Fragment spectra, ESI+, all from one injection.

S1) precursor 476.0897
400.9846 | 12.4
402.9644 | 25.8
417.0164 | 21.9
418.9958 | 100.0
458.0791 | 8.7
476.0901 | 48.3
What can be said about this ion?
Not annotated. RT = 9.4 min

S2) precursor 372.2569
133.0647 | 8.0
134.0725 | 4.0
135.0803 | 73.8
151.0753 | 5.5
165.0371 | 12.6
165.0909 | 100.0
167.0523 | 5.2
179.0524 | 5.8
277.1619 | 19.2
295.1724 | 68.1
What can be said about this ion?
Tentative composition C20H38NO3S+. Confidence 0.55. RT = 10.3 min.
Annotated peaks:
  133.0647: C9H9O+
  135.0803: C9H11O+
  151.0753: C9H11O2+
  165.0371: C9H9OS+
  165.0909: C10H13O2+
  167.0523: C9H11OS+
  179.0524: C10H11OS+
  277.1619: C17H25OS+
  295.1724: C17H27O2S+

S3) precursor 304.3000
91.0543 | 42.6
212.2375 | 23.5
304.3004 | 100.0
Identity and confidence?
Ion formula C21H38N+; adduct and structure open. Likely class: Benzene and substituted derivatives. Confidence 1.00. RT = 9.9 min.
Annotated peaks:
  91.0543: C7H7+
  212.2375: C14H30N+
  304.3004: C21H38N+ (precursor)

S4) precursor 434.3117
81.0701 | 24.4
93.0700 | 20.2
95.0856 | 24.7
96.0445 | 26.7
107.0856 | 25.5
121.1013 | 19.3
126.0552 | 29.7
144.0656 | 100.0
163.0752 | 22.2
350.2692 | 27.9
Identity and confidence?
C22H44NO7+; most likely C22H43NO7 as [M+H]+. No structure assigned. Confidence 0.96. RT = 9.9 min.
Annotated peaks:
  81.0701: C6H9+
  93.0700: C7H9+
  95.0856: C7H11+
  96.0445: C5H6NO+
  107.0856: C8H11+
  121.1013: C9H13+
  126.0552: C6H8NO2+
  144.0656: C6H10NO3+
  163.0752: C10H11O2+
  350.2692: C21H36NO3+

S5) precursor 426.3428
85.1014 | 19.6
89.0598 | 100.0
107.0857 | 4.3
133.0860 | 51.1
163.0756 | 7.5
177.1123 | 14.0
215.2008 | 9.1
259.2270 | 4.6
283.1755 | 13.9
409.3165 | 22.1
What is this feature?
C21H48NO7+; most likely C21H44O7 as [M+NH4]+. No structure assigned. Likely class: Organooxygen compounds. Confidence 0.98. RT = 10.1 min.
Annotated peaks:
  85.1014: C6H13+
  89.0598: C4H9O2+
  107.0857: C8H11+
  133.0860: C6H13O3+
  163.0756: C10H11O2+
  177.1123: C8H17O4+
  215.2008: C13H27O2+
  283.1755: C12H27O7+
  409.3165: C21H45O7+
Candidates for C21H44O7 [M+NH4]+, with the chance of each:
  CCCCCCCCCOCCOCCOCCOCCOCCOCCO, p=49%
  other, p=51%

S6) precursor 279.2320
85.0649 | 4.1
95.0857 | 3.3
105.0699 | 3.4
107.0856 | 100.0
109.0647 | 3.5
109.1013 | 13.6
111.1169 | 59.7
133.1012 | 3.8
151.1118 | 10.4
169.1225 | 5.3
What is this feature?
Ion formula C18H31O2+; adduct and structure open. Confidence 0.99. RT = 9.0 min.
Annotated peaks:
  85.0649: C5H9O+
  107.0856: C8H11+
  109.1013: C8H13+
  111.1169: C8H15+
  151.1118: C10H15O+
  169.1225: C10H17O2+

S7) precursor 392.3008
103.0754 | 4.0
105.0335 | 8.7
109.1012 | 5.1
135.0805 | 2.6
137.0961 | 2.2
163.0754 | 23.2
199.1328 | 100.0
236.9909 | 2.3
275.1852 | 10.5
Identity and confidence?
Tentative composition C20H42NO6+. Confidence 0.85. RT = 10.4 min.
Annotated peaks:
  103.0754: C5H11O2+
  105.0335: C7H5O+
  109.1012: C8H13+
  163.0754: C10H11O2+
  199.1328: C11H19O3+
  275.1852: C14H27O5+

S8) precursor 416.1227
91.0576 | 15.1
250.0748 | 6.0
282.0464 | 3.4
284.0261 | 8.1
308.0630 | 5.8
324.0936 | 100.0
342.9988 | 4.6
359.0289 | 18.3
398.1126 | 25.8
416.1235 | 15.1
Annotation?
No annotation. RT = 9.0 min

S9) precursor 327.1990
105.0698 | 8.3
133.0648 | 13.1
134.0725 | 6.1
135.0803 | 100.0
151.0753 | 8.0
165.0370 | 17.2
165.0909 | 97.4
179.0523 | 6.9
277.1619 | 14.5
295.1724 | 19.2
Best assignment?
Ion formula C18H31O3S+; adduct and structure open. Confidence 0.92. RT = 10.3 min.
Annotated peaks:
  105.0698: C8H9+
  133.0648: C9H9O+
  135.0803: C9H11O+
  151.0753: C9H11O2+
  165.0370: C9H9OS+
  165.0909: C10H13O2+
  179.0523: C10H11OS+
  277.1619: C17H25OS+
  295.1724: C17H27O2S+

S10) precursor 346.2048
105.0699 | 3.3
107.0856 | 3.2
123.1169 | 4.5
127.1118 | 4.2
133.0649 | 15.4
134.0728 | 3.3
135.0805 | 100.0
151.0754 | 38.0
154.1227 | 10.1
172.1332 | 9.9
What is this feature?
C17H32NO4S+ fits the precursor and fragments; [M+H]+ of C17H31NO4S. Structure not assigned. RT = 9.8 min.
Annotated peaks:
  123.1169: C9H15+
  127.1118: C8H15O+
  133.0649: C9H9O+
  135.0805: C9H11O+
  151.0754: C9H11O2+
  154.1227: C9H16NO+
  172.1332: C9H18NO2+

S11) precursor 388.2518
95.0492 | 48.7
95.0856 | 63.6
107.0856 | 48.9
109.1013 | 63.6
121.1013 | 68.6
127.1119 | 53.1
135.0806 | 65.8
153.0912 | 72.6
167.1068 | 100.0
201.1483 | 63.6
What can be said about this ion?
Formula only (level 4): C20H37NO4S, [M+H]+. RT = 10.2 min.
Annotated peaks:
  95.0492: C6H7O+
  95.0856: C7H11+
  107.0856: C8H11+
  109.1013: C8H13+
  121.1013: C9H13+
  127.1119: C8H15O+
  135.0806: C9H11O+
  153.0912: C9H13O2+
  167.1068: C10H15O2+
  201.1483: C11H21O3+

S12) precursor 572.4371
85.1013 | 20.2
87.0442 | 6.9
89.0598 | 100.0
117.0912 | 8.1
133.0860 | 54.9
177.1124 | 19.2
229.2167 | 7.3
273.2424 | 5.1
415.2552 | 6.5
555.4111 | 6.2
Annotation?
Level 3: related to the [M+NH4]+ ion of Polidocanol, CCCCCCCCCCCCOCCOCCOCCOCCOCCOCCOCCOCCOCCO, with -C2H4 (-28.0313 Da). Likely C28H58O10, observed as [M+NH4]+. Reads as C2H4 fewer (chain two carbons shorter). The formula is firmer than the structure. RT = 10.4 min.
Annotated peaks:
  85.1013: C6H13+
  87.0442: C4H7O2+
  89.0598: C4H9O2+
  117.0912: C6H13O2+
  133.0860: C6H13O3+
  177.1124: C8H17O4+
  229.2167: C14H29O2+
  273.2424: C16H33O3+
  415.2552: C18H39O10+
  555.4111: C28H59O10+

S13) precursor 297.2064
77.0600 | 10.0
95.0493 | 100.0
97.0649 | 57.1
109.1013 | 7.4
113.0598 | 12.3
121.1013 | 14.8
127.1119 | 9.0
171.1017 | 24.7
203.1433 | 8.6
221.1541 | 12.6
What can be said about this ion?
Ion formula C17H29O4+; adduct and structure open. Confidence 0.91. RT = 9.0 min.
Annotated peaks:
  77.0600: C3H9O2+
  95.0493: C6H7O+
  97.0649: C6H9O+
  109.1013: C8H13+
  113.0598: C6H9O2+
  121.1013: C9H13+
  127.1119: C8H15O+
  171.1017: C9H15O3+
  203.1433: C14H19O+
  221.1541: C14H21O2+

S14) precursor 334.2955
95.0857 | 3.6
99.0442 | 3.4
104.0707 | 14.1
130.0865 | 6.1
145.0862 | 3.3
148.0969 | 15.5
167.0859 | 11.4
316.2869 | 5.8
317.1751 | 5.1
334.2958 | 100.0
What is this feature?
Ion formula C18H40NO4+; adduct and structure open. Confidence 0.95. RT = 9.0 min.
Annotated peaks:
  95.0857: C7H11+
  99.0442: C5H7O2+
  104.0707: C4H10NO2+
  130.0865: C6H12NO2+
  145.0862: C7H13O3+
  148.0969: C6H14NO3+
  334.2958: C18H40NO4+ (precursor)

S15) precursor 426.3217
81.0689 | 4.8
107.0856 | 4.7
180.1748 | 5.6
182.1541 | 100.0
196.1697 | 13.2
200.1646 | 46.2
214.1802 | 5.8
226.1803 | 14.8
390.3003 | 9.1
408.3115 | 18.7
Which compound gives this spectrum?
Ion formula C24H44NO5+; adduct and structure open. Confidence 0.99. RT = 9.9 min.
Annotated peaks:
  107.0856: C8H11+
  180.1748: C12H22N+
  182.1541: C11H20NO+
  196.1697: C12H22NO+
  200.1646: C11H22NO2+
  214.1802: C12H24NO2+
  226.1803: C13H24NO2+
  390.3003: C24H40NO3+
  408.3115: C24H42NO4+

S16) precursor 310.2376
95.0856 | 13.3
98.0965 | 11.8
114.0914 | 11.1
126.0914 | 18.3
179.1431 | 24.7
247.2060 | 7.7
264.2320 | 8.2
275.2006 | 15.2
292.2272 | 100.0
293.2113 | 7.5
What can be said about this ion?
Ion formula C18H32NO3+; adduct and structure open. Confidence 1.00. RT = 9.8 min.
Annotated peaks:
  95.0856: C7H11+
  98.0965: C6H12N+
  114.0914: C6H12NO+
  126.0914: C7H12NO+
  179.1431: C12H19O+
  247.2060: C17H27O+
  264.2320: C17H30NO+
  275.2006: C18H27O2+
  292.2272: C18H30NO2+
  293.2113: C18H29O3+

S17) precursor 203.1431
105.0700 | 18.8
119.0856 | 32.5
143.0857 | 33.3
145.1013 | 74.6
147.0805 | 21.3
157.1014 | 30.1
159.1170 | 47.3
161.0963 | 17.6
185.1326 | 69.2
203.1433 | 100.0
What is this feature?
Ion formula C14H19O+; adduct and structure open. Confidence 1.00. RT = 9.0 min.
Annotated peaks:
  105.0700: C8H9+
  119.0856: C9H11+
  143.0857: C11H11+
  145.1013: C11H13+
  147.0805: C10H11O+
  157.1014: C12H13+
  159.1170: C12H15+
  161.0963: C11H13O+
  185.1326: C14H17+
  203.1433: C14H19O+ (precursor)

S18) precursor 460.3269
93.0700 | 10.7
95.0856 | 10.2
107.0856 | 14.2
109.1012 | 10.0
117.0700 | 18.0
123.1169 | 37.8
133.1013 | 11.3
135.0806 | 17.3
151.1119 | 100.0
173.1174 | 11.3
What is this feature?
C24H46NO7+; most likely C24H42O7 as [M+NH4]+. No structure assigned. Confidence 0.94. RT = 10.4 min.
Annotated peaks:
  93.0700: C7H9+
  95.0856: C7H11+
  107.0856: C8H11+
  109.1012: C8H13+
  117.0700: C9H9+
  123.1169: C9H15+
  133.1013: C10H13+
  135.0806: C9H11O+
  151.1119: C10H15O+
  173.1174: C9H17O3+

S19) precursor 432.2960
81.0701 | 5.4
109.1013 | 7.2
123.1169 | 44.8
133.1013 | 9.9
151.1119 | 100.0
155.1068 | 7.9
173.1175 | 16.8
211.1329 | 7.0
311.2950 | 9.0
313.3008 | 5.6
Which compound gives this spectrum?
C22H42NO7+; most likely C22H38O7 as [M+NH4]+. No structure assigned. Confidence 0.99. RT = 10.4 min.
Annotated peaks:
  81.0701: C6H9+
  109.1013: C8H13+
  123.1169: C9H15+
  133.1013: C10H13+
  151.1119: C10H15O+
  155.1068: C9H15O2+
  173.1175: C9H17O3+
  211.1329: C12H19O3+
  311.2950: C20H39O2+

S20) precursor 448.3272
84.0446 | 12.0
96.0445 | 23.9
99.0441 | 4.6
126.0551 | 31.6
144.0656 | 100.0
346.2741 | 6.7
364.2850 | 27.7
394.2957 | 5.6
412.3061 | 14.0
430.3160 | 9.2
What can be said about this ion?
C23H46NO7+; most likely C23H45NO7 as [M+H]+. No structure assigned. Confidence 0.99. RT = 10.1 min.
Annotated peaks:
  84.0446: C4H6NO+
  96.0445: C5H6NO+
  99.0441: C5H7O2+
  126.0551: C6H8NO2+
  144.0656: C6H10NO3+
  346.2741: C22H36NO2+
  364.2850: C22H38NO3+
  394.2957: C23H40NO4+
  412.3061: C23H42NO5+
  430.3160: C23H44NO6+

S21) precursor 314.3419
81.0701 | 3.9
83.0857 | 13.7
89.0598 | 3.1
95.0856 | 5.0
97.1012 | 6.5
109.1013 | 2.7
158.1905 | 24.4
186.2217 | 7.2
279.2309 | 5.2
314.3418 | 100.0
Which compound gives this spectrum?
Ion formula C20H44NO+; adduct and structure open. Confidence 0.95. RT = 9.3 min.
Annotated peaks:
  81.0701: C6H9+
  83.0857: C6H11+
  95.0856: C7H11+
  97.1012: C7H13+
  109.1013: C8H13+
  158.1905: C10H24N+
  186.2217: C12H28N+
  314.3418: C20H44NO+ (precursor)

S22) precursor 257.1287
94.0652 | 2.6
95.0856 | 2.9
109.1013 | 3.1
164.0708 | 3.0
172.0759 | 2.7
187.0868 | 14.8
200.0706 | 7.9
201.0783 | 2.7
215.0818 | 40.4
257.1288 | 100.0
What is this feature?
IPPD-Q, C15H16N2O2, [M+H]+, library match (level 2). SMILES CC(C)NC1=CC(=O)C(Nc2ccccc2)=CC1=O. RT = 9.0 min.
Annotated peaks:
  94.0652: C6H8N+ (piece *Nc1ccccc1)
  164.0708: C9H10NO2+ (piece *C1=CC(=O)C(NC(C)C)=CC1=O)
  172.0759: C11H10NO+
  187.0868: C11H11N2O+
  200.0706: C12H10NO2+ (piece *C1=CC(=O)C(Nc2ccccc2)=CC1=O)
  215.0818: C12H11N2O2+
  257.1288: C15H17N2O2+ (precursor)

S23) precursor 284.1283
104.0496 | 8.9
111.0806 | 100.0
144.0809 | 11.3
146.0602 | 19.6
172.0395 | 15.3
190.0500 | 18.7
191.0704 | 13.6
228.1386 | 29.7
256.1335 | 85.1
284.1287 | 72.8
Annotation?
Ion formula C17H18NO3+; adduct and structure open. Confidence 1.00. RT = 10.0 min.
Annotated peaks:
  104.0496: C7H6N+
  111.0806: C7H11O+
  144.0809: C10H10N+
  146.0602: C9H8NO+
  172.0395: C10H6NO2+
  190.0500: C10H8NO3+
  191.0704: C11H11O3+
  228.1386: C15H18NO+
  256.1335: C16H18NO2+
  284.1287: C17H18NO3+ (precursor)

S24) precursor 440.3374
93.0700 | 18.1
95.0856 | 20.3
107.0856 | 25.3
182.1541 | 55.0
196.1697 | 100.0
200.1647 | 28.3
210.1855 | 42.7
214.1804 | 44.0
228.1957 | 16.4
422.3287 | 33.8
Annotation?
Tentative composition C25H46NO5+. Confidence 0.89. RT = 10.1 min.
Annotated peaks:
  93.0700: C7H9+
  95.0856: C7H11+
  107.0856: C8H11+
  182.1541: C11H20NO+
  196.1697: C12H22NO+
  200.1647: C11H22NO2+
  210.1855: C13H24NO+
  214.1804: C12H24NO2+
  228.1957: C13H26NO2+

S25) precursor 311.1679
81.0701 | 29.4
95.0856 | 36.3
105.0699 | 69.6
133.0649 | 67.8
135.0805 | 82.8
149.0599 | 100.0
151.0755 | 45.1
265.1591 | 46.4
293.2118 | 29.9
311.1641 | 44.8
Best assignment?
Precursor ion composition C17H27O3S+; no structure assigned. RT = 10.3 min.
Annotated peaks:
  81.0701: C6H9+
  95.0856: C7H11+
  105.0699: C8H9+
  133.0649: C9H9O+
  135.0805: C9H11O+
  149.0599: C9H9O2+
  151.0755: C9H11O2+
  311.1641: C17H27O3S+ (precursor)

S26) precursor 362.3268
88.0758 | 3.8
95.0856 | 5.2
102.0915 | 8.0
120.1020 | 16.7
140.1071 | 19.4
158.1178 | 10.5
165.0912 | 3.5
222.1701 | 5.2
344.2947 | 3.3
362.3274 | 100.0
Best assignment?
C20H44NO4+; most likely C20H44NO4 as [M]+. No structure assigned. Confidence 0.96. RT = 9.3 min.
Annotated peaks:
  88.0758: C4H10NO+
  95.0856: C7H11+
  102.0915: C5H12NO+
  120.1020: C5H14NO2+
  140.1071: C8H14NO+
  158.1178: C8H16NO2+
  222.1701: C10H24NO4+
  362.3274: C20H44NO4+ (precursor)

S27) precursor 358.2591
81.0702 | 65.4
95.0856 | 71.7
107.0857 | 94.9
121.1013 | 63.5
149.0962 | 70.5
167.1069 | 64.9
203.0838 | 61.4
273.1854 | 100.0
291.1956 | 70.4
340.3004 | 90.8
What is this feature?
C19H36NO5+; most likely C19H32O5 as [M+NH4]+. No structure assigned. Confidence 0.95. RT = 10.0 min.
Annotated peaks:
  81.0702: C6H9+
  95.0856: C7H11+
  107.0857: C8H11+
  121.1013: C9H13+
  149.0962: C10H13O+
  167.1069: C10H15O2+
  273.1854: C18H25O2+
  291.1956: C18H27O3+

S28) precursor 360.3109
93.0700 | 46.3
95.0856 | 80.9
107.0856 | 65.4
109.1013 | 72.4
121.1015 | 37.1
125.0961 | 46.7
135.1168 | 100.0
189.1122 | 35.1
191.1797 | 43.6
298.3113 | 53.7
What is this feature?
Ion formula C20H42NO4+; adduct and structure open. Confidence 0.94. RT = 9.8 min.
Annotated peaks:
  93.0700: C7H9+
  95.0856: C7H11+
  107.0856: C8H11+
  109.1013: C8H13+
  121.1015: C9H13+
  125.0961: C8H13O+
  135.1168: C10H15+
  189.1122: C9H17O4+
  191.1797: C14H23+
  298.3113: C19H40NO+

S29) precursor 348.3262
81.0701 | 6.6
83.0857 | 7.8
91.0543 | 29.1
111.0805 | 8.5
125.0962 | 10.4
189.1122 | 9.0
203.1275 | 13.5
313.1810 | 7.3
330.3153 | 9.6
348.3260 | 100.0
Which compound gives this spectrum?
Ion formula C23H42NO+; adduct and structure open. Confidence 0.99. RT = 9.7 min.
Annotated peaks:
  81.0701: C6H9+
  83.0857: C6H11+
  91.0543: C7H7+
  111.0805: C7H11O+
  125.0962: C8H13O+
  330.3153: C23H40N+
  348.3260: C23H42NO+ (precursor)

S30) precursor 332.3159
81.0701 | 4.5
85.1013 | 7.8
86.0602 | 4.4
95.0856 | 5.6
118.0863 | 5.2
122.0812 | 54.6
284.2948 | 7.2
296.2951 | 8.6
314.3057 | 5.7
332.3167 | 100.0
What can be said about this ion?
Tentative composition C19H42NO3+. Confidence 0.60. RT = 9.7 min.
Annotated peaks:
  81.0701: C6H9+
  85.1013: C6H13+
  86.0602: C4H8NO+
  95.0856: C7H11+
  118.0863: C5H12NO2+
  122.0812: C4H12NO3+
  284.2948: C18H38NO+
  296.2951: C19H38NO+
  314.3057: C19H40NO2+
  332.3167: C19H42NO3+ (precursor)

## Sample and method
Source given for the study: environmental samples
Acquired on: Q Exactive
Study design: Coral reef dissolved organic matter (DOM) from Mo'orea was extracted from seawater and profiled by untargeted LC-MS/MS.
Material: seawater DOM (PPL extract)
Method: Q Exactive LC-MS/MS, PPL extract
Setting: coral reef, Mo'orea
Dataset: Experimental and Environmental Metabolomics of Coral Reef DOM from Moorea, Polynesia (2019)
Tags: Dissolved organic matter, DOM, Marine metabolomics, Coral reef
